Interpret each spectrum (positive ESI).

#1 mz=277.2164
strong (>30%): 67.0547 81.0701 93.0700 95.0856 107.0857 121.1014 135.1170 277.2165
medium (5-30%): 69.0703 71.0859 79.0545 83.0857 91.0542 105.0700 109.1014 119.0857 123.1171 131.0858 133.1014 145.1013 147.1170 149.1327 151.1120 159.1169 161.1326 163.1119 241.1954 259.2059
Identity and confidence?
Composition C18H29O2+; not identified further. Class: Fatty Acyls. Estimated probability 1.00. RT = 283 s.
Peaks: 277.2165 = precursor; 259.2059 = C18H27O+; 241.1954 = C18H25+; 163.1119 = C11H15O+; 161.1326 = C12H17+; 159.1169 = C12H15+; 151.1120 = C10H15O+; 149.1327 = C11H17+; 147.1170 = C11H15+; 145.1013 = C11H13+; 131.0858 = C10H11+; 123.1171 = C9H15+; 119.0857 = C9H11+; 109.1014 = C8H13+; 107.0857 = C8H11+; 105.0700 = C8H9+; 95.0856 = C7H11+; 93.0700 = C7H9+; 91.0542 = C7H7+; 83.0857 = C6H11+; 81.0701 = C6H9+; 79.0545 = C6H7+; 71.0859 = C5H11+; 69.0703 = C5H9+; 67.0547 = C5H7+

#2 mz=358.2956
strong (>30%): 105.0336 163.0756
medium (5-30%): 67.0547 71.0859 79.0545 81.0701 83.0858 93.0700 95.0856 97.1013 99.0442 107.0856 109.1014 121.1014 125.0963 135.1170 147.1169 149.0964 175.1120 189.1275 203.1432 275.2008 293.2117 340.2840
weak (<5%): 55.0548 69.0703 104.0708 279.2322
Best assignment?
Best ion formula, uncertain: C20H40NO4+. Estimated probability 0.69. RT = 283 s.
Peaks: 279.2322 = C18H31O2+; 189.1275 = C13H17O+; 175.1120 = C12H15O+; 163.0756 = C10H11O2+; 149.0964 = C10H13O+; 147.1169 = C11H15+; 125.0963 = C8H13O+; 109.1014 = C8H13+; 107.0856 = C8H11+; 105.0336 = C7H5O+; 99.0442 = C5H7O2+; 97.1013 = C7H13+; 95.0856 = C7H11+; 93.0700 = C7H9+; 83.0858 = C6H11+; 81.0701 = C6H9+; 79.0545 = C6H7+; 71.0859 = C5H11+; 69.0703 = C5H9+; 67.0547 = C5H7+; 55.0548 = C4H7+

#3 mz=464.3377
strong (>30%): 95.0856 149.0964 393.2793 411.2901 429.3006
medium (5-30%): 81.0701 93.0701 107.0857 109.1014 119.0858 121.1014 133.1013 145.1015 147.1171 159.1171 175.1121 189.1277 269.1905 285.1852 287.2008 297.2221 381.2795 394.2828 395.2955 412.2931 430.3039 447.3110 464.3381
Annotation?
Best ion formula, uncertain: C27H46NO5+. Estimated probability 0.60. RT = 273 s.
Peaks: 464.3381 = precursor; 447.3110 = C27H43O5+; 429.3006 = C27H41O4+; 411.2901 = C27H39O3+; 393.2793 = C27H37O2+; 381.2795 = C26H37O2+; 287.2008 = C19H27O2+; 189.1277 = C13H17O+; 175.1121 = C12H15O+; 159.1171 = C12H15+; 149.0964 = C10H13O+; 147.1171 = C11H15+; 145.1015 = C11H13+; 119.0858 = C9H11+; 109.1014 = C8H13+; 107.0857 = C8H11+; 95.0856 = C7H11+; 93.0701 = C7H9+; 81.0701 = C6H9+

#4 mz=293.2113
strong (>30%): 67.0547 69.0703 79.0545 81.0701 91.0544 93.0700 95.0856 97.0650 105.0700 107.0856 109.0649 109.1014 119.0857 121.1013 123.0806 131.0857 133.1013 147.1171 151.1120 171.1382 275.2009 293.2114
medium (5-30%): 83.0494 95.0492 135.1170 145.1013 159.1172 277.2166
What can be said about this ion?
Composition C18H29O3+; not identified further. Class: Fatty Acyls. Estimated probability 1.00. RT = 248 s.
Peaks: 293.2114 = precursor; 275.2009 = C18H27O2+; 171.1382 = C10H19O2+; 159.1172 = C12H15+; 151.1120 = C10H15O+; 147.1171 = C11H15+; 145.1013 = C11H13+; 131.0857 = C10H11+; 123.0806 = C8H11O+; 119.0857 = C9H11+; 109.1014 = C8H13+; 109.0649 = C7H9O+; 107.0856 = C8H11+; 105.0700 = C8H9+; 97.0650 = C6H9O+; 95.0856 = C7H11+; 95.0492 = C6H7O+; 93.0700 = C7H9+; 91.0544 = C7H7+; 83.0494 = C5H7O+; 81.0701 = C6H9+; 79.0545 = C6H7+; 69.0703 = C5H9+; 67.0547 = C5H7+

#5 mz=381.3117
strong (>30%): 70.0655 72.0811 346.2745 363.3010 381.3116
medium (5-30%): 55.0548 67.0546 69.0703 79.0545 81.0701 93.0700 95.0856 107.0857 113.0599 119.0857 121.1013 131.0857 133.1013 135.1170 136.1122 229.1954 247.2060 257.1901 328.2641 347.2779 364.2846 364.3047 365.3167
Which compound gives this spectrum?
Likely formula C22H40N2O3 ([M+H]+, ion C22H41N2O3+). Estimated probability 0.88. RT = 236 s.
Peaks: 381.3116 = precursor; 364.2846 = C22H38NO3+; 363.3010 = C22H39N2O2+; 346.2745 = C22H36NO2+; 328.2641 = C22H34NO+; 247.2060 = C17H27O+; 136.1122 = C9H14N+; 131.0857 = C10H11+; 119.0857 = C9H11+; 113.0599 = C6H9O2+; 107.0857 = C8H11+; 95.0856 = C7H11+; 93.0700 = C7H9+; 81.0701 = C6H9+; 79.0545 = C6H7+; 72.0811 = C4H10N+; 70.0655 = C4H8N+; 69.0703 = C5H9+; 67.0546 = C5H7+; 55.0548 = C4H7+
Chance of each structure for C22H40N2O3 [M+H]+: 0.10 CCCCCC(O)C=CC1CCC(=O)C1CCCCC(=O)NCCCCN (in silico); 0.90 something else

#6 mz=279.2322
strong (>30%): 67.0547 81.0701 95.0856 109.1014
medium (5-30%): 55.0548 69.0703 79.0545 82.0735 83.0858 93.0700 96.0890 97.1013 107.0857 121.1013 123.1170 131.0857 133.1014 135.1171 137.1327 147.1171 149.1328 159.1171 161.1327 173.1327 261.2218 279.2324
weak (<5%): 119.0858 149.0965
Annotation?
Composition C18H31O2+; not identified further. Class: Fatty Acyls. Estimated probability 1.00. RT = 245 s.
Peaks: 279.2324 = precursor; 261.2218 = C18H29O+; 161.1327 = C12H17+; 149.1328 = C11H17+; 149.0965 = C10H13O+; 147.1171 = C11H15+; 137.1327 = C10H17+; 131.0857 = C10H11+; 123.1170 = C9H15+; 119.0858 = C9H11+; 109.1014 = C8H13+; 107.0857 = C8H11+; 97.1013 = C7H13+; 95.0856 = C7H11+; 93.0700 = C7H9+; 83.0858 = C6H11+; 81.0701 = C6H9+; 79.0545 = C6H7+; 69.0703 = C5H9+; 67.0547 = C5H7+; 55.0548 = C4H7+

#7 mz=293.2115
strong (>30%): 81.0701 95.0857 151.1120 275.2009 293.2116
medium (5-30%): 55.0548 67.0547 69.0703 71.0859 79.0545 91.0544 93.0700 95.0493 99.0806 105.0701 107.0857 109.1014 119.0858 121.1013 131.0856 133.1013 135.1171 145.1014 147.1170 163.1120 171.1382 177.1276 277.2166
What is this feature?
Composition C18H29O3+; not identified further. Estimated probability 1.00. RT = 234 s.
Peaks: 293.2116 = precursor; 275.2009 = C18H27O2+; 177.1276 = C12H17O+; 171.1382 = C10H19O2+; 163.1120 = C11H15O+; 151.1120 = C10H15O+; 147.1170 = C11H15+; 145.1014 = C11H13+; 131.0856 = C10H11+; 119.0858 = C9H11+; 109.1014 = C8H13+; 107.0857 = C8H11+; 105.0701 = C8H9+; 99.0806 = C6H11O+; 95.0857 = C7H11+; 95.0493 = C6H7O+; 93.0700 = C7H9+; 91.0544 = C7H7+; 81.0701 = C6H9+; 79.0545 = C6H7+; 71.0859 = C5H11+; 69.0703 = C5H9+; 67.0547 = C5H7+; 55.0548 = C4H7+

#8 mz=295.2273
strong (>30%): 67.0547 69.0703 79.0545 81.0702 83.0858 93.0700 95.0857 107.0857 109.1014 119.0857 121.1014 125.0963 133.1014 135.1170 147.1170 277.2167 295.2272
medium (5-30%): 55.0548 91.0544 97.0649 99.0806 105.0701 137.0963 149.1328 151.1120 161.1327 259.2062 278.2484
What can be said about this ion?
Composition C18H31O3+; not identified further. Estimated probability 1.00. RT = 259 s.
Peaks: 295.2272 = precursor; 277.2167 = C18H29O2+; 259.2062 = C18H27O+; 161.1327 = C12H17+; 151.1120 = C10H15O+; 149.1328 = C11H17+; 147.1170 = C11H15+; 137.0963 = C9H13O+; 125.0963 = C8H13O+; 119.0857 = C9H11+; 109.1014 = C8H13+; 107.0857 = C8H11+; 105.0701 = C8H9+; 99.0806 = C6H11O+; 97.0649 = C6H9O+; 95.0857 = C7H11+; 93.0700 = C7H9+; 91.0544 = C7H7+; 83.0858 = C6H11+; 81.0702 = C6H9+; 79.0545 = C6H7+; 69.0703 = C5H9+; 67.0547 = C5H7+; 55.0548 = C4H7+

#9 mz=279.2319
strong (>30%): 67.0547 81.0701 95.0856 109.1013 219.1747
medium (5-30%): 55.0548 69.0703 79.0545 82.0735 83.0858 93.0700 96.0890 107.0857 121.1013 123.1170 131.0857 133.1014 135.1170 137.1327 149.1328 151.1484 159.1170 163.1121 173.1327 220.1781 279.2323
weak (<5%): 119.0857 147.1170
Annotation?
Composition C18H31O2+; not identified further. Class: Fatty Acyls. Estimated probability 1.00. RT = 301 s.
Peaks: 279.2323 = precursor; 219.1747 = C15H23O+; 163.1121 = C11H15O+; 151.1484 = C11H19+; 149.1328 = C11H17+; 147.1170 = C11H15+; 137.1327 = C10H17+; 131.0857 = C10H11+; 123.1170 = C9H15+; 119.0857 = C9H11+; 109.1013 = C8H13+; 107.0857 = C8H11+; 95.0856 = C7H11+; 93.0700 = C7H9+; 83.0858 = C6H11+; 81.0701 = C6H9+; 79.0545 = C6H7+; 69.0703 = C5H9+; 67.0547 = C5H7+; 55.0548 = C4H7+

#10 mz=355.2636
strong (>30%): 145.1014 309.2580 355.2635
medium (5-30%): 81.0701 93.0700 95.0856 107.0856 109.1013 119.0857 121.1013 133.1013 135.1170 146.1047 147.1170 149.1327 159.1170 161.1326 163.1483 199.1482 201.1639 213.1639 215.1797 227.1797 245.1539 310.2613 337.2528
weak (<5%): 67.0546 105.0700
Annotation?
Composition C24H35O2+; not identified further. Class: Steroids and steroid derivatives. Estimated probability 1.00. RT = 271 s.
Peaks: 355.2635 = precursor; 337.2528 = C24H33O+; 309.2580 = C23H33+; 245.1539 = C16H21O2+; 227.1797 = C17H23+; 215.1797 = C16H23+; 213.1639 = C16H21+; 201.1639 = C15H21+; 199.1482 = C15H19+; 163.1483 = C12H19+; 161.1326 = C12H17+; 159.1170 = C12H15+; 149.1327 = C11H17+; 147.1170 = C11H15+; 145.1014 = C11H13+; 119.0857 = C9H11+; 109.1013 = C8H13+; 107.0856 = C8H11+; 105.0700 = C8H9+; 95.0856 = C7H11+; 93.0700 = C7H9+; 81.0701 = C6H9+; 67.0546 = C5H7+

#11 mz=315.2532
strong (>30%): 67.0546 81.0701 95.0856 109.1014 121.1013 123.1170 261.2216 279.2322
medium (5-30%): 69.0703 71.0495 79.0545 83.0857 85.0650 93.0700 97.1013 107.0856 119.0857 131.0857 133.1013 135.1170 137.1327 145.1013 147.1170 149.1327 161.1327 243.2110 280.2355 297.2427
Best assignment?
Likely formula C18H34O4 ([M+H]+, ion C18H35O4+). Estimated probability 0.80. RT = 268 s.
Peaks: 297.2427 = C18H33O3+; 279.2322 = C18H31O2+; 261.2216 = C18H29O+; 243.2110 = C18H27+; 161.1327 = C12H17+; 149.1327 = C11H17+; 147.1170 = C11H15+; 145.1013 = C11H13+; 137.1327 = C10H17+; 131.0857 = C10H11+; 123.1170 = C9H15+; 119.0857 = C9H11+; 109.1014 = C8H13+; 107.0856 = C8H11+; 97.1013 = C7H13+; 95.0856 = C7H11+; 93.0700 = C7H9+; 85.0650 = C5H9O+; 83.0857 = C6H11+; 81.0701 = C6H9+; 79.0545 = C6H7+; 71.0495 = C4H7O+; 69.0703 = C5H9+; 67.0546 = C5H7+
Chance of each structure for C18H34O4 [M+H]+: 0.10 18-hydroxy-(9,10)-epoxy-octadecanoate, O=C(O)CCCCCCCC1OC1CCCCCCCCO; 0.90 something else

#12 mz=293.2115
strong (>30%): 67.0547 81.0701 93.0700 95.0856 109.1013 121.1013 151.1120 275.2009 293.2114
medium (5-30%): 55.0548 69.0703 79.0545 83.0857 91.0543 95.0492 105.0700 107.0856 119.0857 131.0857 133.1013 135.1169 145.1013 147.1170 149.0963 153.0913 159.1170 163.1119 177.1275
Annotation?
Composition C18H29O3+; not identified further. Class: Fatty Acyls. Estimated probability 1.00. RT = 301 s.
Peaks: 293.2114 = precursor; 275.2009 = C18H27O2+; 177.1275 = C12H17O+; 163.1119 = C11H15O+; 159.1170 = C12H15+; 153.0913 = C9H13O2+; 151.1120 = C10H15O+; 149.0963 = C10H13O+; 147.1170 = C11H15+; 145.1013 = C11H13+; 131.0857 = C10H11+; 119.0857 = C9H11+; 109.1013 = C8H13+; 107.0856 = C8H11+; 105.0700 = C8H9+; 95.0856 = C7H11+; 95.0492 = C6H7O+; 93.0700 = C7H9+; 91.0543 = C7H7+; 83.0857 = C6H11+; 81.0701 = C6H9+; 79.0545 = C6H7+; 69.0703 = C5H9+; 67.0547 = C5H7+; 55.0548 = C4H7+

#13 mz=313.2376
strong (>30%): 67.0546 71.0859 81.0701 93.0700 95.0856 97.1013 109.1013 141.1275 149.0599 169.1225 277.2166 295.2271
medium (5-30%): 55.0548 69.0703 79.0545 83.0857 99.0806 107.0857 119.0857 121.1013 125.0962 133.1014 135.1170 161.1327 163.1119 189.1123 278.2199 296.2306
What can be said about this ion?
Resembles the [M+H]+ spectrum of FA 18:2;O (m/z 297.2424); the precursor differs by +O. That gives C18H32O4 ([M+H]+). The scaffold is a hypothesis. RT = 240 s.
Peaks: 295.2271 = C18H31O3+; 277.2166 = C18H29O2+; 189.1123 = C9H17O4+; 169.1225 = C10H17O2+; 163.1119 = C11H15O+; 161.1327 = C12H17+; 125.0962 = C8H13O+; 119.0857 = C9H11+; 109.1013 = C8H13+; 107.0857 = C8H11+; 99.0806 = C6H11O+; 97.1013 = C7H13+; 95.0856 = C7H11+; 93.0700 = C7H9+; 83.0857 = C6H11+; 81.0701 = C6H9+; 79.0545 = C6H7+; 71.0859 = C5H11+; 69.0703 = C5H9+; 67.0546 = C5H7+; 55.0548 = C4H7+

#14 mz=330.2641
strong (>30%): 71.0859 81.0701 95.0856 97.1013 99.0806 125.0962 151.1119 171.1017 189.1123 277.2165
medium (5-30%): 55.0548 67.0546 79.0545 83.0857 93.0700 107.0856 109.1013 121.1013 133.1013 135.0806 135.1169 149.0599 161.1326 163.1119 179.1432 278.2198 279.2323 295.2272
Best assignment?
Likely formula C18H32O4 ([M+NH4]+, ion C18H36NO4+). Class: Fatty Acyls. Estimated probability 0.98. RT = 269 s.
Peaks: 295.2272 = C18H31O3+; 277.2165 = C18H29O2+; 189.1123 = C9H17O4+; 179.1432 = C12H19O+; 171.1017 = C9H15O3+; 163.1119 = C11H15O+; 161.1326 = C12H17+; 151.1119 = C10H15O+; 149.0599 = C9H9O2+; 135.0806 = C9H11O+; 125.0962 = C8H13O+; 109.1013 = C8H13+; 107.0856 = C8H11+; 99.0806 = C6H11O+; 97.1013 = C7H13+; 95.0856 = C7H11+; 93.0700 = C7H9+; 83.0857 = C6H11+; 81.0701 = C6H9+; 79.0545 = C6H7+; 71.0859 = C5H11+; 67.0546 = C5H7+; 55.0548 = C4H7+

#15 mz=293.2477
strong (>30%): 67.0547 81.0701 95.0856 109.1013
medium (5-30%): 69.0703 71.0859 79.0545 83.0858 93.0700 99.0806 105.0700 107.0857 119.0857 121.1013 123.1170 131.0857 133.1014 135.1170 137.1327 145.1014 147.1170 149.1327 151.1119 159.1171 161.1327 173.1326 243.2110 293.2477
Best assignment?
Composition C19H33O2+; not identified further. Class: Fatty Acyls. Estimated probability 1.00. RT = 267 s.
Peaks: 293.2477 = precursor; 243.2110 = C18H27+; 161.1327 = C12H17+; 159.1171 = C12H15+; 151.1119 = C10H15O+; 149.1327 = C11H17+; 147.1170 = C11H15+; 145.1014 = C11H13+; 137.1327 = C10H17+; 131.0857 = C10H11+; 123.1170 = C9H15+; 119.0857 = C9H11+; 109.1013 = C8H13+; 107.0857 = C8H11+; 105.0700 = C8H9+; 99.0806 = C6H11O+; 95.0856 = C7H11+; 93.0700 = C7H9+; 83.0858 = C6H11+; 81.0701 = C6H9+; 79.0545 = C6H7+; 71.0859 = C5H11+; 69.0703 = C5H9+; 67.0547 = C5H7+

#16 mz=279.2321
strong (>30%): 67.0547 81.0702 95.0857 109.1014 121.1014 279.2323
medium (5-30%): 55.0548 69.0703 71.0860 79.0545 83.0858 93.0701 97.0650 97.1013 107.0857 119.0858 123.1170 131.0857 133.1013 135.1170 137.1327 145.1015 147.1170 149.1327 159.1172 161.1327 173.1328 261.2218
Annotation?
Composition C18H31O2+; not identified further. Class: Fatty Acyls. Estimated probability 1.00. RT = 281 s.
Peaks: 279.2323 = precursor; 261.2218 = C18H29O+; 161.1327 = C12H17+; 149.1327 = C11H17+; 147.1170 = C11H15+; 145.1015 = C11H13+; 137.1327 = C10H17+; 131.0857 = C10H11+; 123.1170 = C9H15+; 119.0858 = C9H11+; 109.1014 = C8H13+; 107.0857 = C8H11+; 97.1013 = C7H13+; 97.0650 = C6H9O+; 95.0857 = C7H11+; 93.0701 = C7H9+; 83.0858 = C6H11+; 81.0702 = C6H9+; 79.0545 = C6H7+; 71.0860 = C5H11+; 69.0703 = C5H9+; 67.0547 = C5H7+; 55.0548 = C4H7+

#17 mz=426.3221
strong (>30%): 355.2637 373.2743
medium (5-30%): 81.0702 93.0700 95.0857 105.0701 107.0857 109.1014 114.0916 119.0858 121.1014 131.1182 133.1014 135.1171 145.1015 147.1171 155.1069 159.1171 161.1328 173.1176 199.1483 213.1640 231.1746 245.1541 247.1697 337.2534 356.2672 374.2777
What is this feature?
Composition C24H44NO5+; not identified further. Class: Steroids and steroid derivatives. Estimated probability 1.00. RT = 244 s.
Peaks: 373.2743 = C24H37O3+; 355.2637 = C24H35O2+; 337.2534 = C24H33O+; 231.1746 = C16H23O+; 213.1640 = C16H21+; 199.1483 = C15H19+; 173.1176 = C9H17O3+; 161.1328 = C12H17+; 159.1171 = C12H15+; 155.1069 = C9H15O2+; 147.1171 = C11H15+; 145.1015 = C11H13+; 119.0858 = C9H11+; 109.1014 = C8H13+; 107.0857 = C8H11+; 105.0701 = C8H9+; 95.0857 = C7H11+; 93.0700 = C7H9+; 81.0702 = C6H9+

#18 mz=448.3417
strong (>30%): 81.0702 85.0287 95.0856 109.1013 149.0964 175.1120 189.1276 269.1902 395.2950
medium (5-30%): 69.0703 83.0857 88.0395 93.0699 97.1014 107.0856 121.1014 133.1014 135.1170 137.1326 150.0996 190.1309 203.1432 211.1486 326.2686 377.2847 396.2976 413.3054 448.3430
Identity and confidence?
Composition C27H46NO4+; not identified further. Estimated probability 1.00. RT = 307 s.
Peaks: 448.3430 = precursor; 413.3054 = C27H41O3+; 395.2950 = C27H39O2+; 377.2847 = C27H37O+; 326.2686 = C19H36NO3+; 211.1486 = C16H19+; 203.1432 = C14H19O+; 189.1276 = C13H17O+; 175.1120 = C12H15O+; 149.0964 = C10H13O+; 137.1326 = C10H17+; 109.1013 = C8H13+; 107.0856 = C8H11+; 97.1014 = C7H13+; 95.0856 = C7H11+; 93.0699 = C7H9+; 88.0395 = C3H6NO2+; 85.0287 = C4H5O2+; 83.0857 = C6H11+; 81.0702 = C6H9+; 69.0703 = C5H9+

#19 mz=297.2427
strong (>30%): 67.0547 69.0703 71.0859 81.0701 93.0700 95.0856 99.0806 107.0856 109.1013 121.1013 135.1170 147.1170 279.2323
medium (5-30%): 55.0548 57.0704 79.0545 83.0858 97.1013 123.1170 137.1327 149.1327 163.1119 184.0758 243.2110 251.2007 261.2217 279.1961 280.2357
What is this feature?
Composition C18H33O3+; not identified further. Estimated probability 1.00. RT = 281 s.
Peaks: 279.2323 = C18H31O2+; 261.2217 = C18H29O+; 251.2007 = C16H27O2+; 243.2110 = C18H27+; 163.1119 = C11H15O+; 149.1327 = C11H17+; 147.1170 = C11H15+; 137.1327 = C10H17+; 123.1170 = C9H15+; 109.1013 = C8H13+; 107.0856 = C8H11+; 99.0806 = C6H11O+; 97.1013 = C7H13+; 95.0856 = C7H11+; 93.0700 = C7H9+; 83.0858 = C6H11+; 81.0701 = C6H9+; 79.0545 = C6H7+; 71.0859 = C5H11+; 69.0703 = C5H9+; 67.0547 = C5H7+; 57.0704 = C4H9+; 55.0548 = C4H7+

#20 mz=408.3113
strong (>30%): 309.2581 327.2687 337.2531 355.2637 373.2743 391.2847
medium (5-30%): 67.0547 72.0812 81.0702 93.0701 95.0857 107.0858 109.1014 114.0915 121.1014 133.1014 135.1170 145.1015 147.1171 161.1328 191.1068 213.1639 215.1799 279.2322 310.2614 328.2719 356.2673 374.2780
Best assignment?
Composition C24H42NO4+; not identified further. Class: Steroids and steroid derivatives. Estimated probability 1.00. RT = 262 s.
Peaks: 391.2847 = C24H39O4+; 373.2743 = C24H37O3+; 355.2637 = C24H35O2+; 337.2531 = C24H33O+; 327.2687 = C23H35O+; 309.2581 = C23H33+; 279.2322 = C18H31O2+; 215.1799 = C16H23+; 213.1639 = C16H21+; 191.1068 = C12H15O2+; 161.1328 = C12H17+; 147.1171 = C11H15+; 145.1015 = C11H13+; 109.1014 = C8H13+; 107.0858 = C8H11+; 95.0857 = C7H11+; 93.0701 = C7H9+; 81.0702 = C6H9+; 67.0547 = C5H7+

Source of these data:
Organism or sample type: Mus musculus
MS platform: Q Exactive
Method: C18 positive mode DDA Q Exactive
Material: feces
Dataset: Maternal Infant Mouse Antibiotics
MassIVE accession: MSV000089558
